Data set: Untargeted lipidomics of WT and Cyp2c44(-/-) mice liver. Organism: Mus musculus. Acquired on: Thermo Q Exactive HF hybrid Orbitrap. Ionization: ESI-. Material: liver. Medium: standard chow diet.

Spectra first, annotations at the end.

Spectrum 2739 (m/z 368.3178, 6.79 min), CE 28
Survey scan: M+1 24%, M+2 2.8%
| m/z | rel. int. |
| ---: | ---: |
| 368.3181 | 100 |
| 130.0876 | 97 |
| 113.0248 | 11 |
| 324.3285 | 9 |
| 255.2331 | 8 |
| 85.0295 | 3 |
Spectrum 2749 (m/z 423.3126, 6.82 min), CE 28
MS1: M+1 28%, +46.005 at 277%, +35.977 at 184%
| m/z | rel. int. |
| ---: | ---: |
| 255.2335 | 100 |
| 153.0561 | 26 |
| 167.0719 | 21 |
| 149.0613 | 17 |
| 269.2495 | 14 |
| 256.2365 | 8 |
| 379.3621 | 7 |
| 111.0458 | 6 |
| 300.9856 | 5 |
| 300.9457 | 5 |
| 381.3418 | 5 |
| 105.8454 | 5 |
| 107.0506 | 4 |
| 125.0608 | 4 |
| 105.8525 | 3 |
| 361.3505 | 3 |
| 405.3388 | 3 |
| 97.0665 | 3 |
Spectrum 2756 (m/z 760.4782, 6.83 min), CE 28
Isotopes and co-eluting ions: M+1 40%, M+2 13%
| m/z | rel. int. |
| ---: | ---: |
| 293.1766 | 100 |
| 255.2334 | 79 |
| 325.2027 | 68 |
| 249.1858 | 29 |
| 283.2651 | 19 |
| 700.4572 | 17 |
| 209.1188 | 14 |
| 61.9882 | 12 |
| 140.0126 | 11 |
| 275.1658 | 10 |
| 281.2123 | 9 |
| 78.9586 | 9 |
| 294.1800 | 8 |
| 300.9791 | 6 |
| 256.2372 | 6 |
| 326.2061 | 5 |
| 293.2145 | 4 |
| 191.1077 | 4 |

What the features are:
2739 (368.3178): Ion C22H42NO3-, likely [M-H]- of C22H43NO3; structure open. Class: Carboxylic acids and derivatives.
Fragment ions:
- 113.0248 = C5H5O3-
- 130.0876 = C6H12NO2-
- 255.2331 = C16H31O2-
- 324.3285 = C21H42NO- loss of CO2
- 368.3181 = C22H42NO3- precursor
Structure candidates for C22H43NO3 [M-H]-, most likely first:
- Leu-C16:0, CCCCCCCCCCCCCCCC(=O)NC(CC(C)C)C(=O)O (0.30)
- N-Palmitoyl isoleucine, CCCCCCCCCCCCCCCC(=O)NC(C(=O)O)C(C)CC (0.12)
- something else (0.58)
2749 (423.3126): Ion formula C25H43O5-; adduct and structure open.
Fragment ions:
- 107.0506 = C7H7O-
- 111.0458 = C6H7O2-
- 125.0608 = C7H9O2-
- 149.0613 = C9H9O2-
- 153.0561 = C8H9O3-
- 167.0719 = C9H11O3-
- 255.2335 = C16H31O2-
- 269.2495 = C17H33O2-
2756 (760.4782): Ion formula C39H71NO11P-; adduct and structure open. Class: Glycerophospholipids.
Fragment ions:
- 78.9586 = O3P-
- 140.0126 = C2H7NO4P-
- 209.1188 = C12H17O3-
- 249.1858 = C16H25O2-
- 255.2334 = C16H31O2-
- 275.1658 = C17H23O3-
- 281.2123 = C17H29O3-
- 283.2651 = C18H35O2-
- 293.1766 = C17H25O4-
- 325.2027 = C18H29O5-
- 700.4572 = C37H67NO9P- loss of C2H4O2
